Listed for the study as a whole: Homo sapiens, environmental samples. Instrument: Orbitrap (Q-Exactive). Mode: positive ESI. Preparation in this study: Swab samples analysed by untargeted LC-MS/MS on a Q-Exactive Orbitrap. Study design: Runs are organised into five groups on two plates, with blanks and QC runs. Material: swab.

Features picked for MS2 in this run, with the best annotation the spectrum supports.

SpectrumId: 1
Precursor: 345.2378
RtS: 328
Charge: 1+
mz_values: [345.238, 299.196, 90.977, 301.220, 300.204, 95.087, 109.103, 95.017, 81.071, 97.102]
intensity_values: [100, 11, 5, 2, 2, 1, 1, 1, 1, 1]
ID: No annotation.

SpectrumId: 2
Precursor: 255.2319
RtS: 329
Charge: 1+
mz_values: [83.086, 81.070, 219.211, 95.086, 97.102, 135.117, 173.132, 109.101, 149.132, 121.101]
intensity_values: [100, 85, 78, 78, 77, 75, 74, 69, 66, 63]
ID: The ion is C16H31O2+. Likely class: Fatty Acyls. (p = 1.00).
Peak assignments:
- 219.211 C16H27+
- 135.117 C10H15+
- 121.101 C9H13+
- 109.101 C8H13+
- 97.102 C7H13+
- 95.086 C7H11+
- 83.086 C6H11+
- 81.070 C6H9+

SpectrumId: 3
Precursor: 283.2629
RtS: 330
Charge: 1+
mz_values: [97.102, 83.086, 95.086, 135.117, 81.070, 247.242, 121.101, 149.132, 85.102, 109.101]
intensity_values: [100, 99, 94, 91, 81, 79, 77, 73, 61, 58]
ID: The ion is C18H35O2+. (p = 1.00).
Peak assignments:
- 247.242 C18H31+
- 149.132 C11H17+
- 135.117 C10H15+
- 121.101 C9H13+
- 109.101 C8H13+
- 97.102 C7H13+
- 95.086 C7H11+
- 85.102 C6H13+
- 83.086 C6H11+
- 81.070 C6H9+

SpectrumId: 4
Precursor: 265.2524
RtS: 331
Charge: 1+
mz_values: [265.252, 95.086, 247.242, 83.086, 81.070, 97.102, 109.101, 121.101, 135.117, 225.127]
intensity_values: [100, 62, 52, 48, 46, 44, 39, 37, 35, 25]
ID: The ion is C18H33O+. Likely class: Fatty Acyls. (p = 1.00).
Peak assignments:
- 265.252 precursor
- 247.242 C18H31+
- 135.117 C10H15+
- 121.101 C9H13+
- 109.101 C8H13+
- 97.102 C7H13+
- 95.086 C7H11+
- 83.086 C6H11+
- 81.070 C6H9+

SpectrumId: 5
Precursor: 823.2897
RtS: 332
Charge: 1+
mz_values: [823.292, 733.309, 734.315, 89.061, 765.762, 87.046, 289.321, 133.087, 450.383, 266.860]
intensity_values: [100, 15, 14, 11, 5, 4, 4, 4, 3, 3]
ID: Unknown.
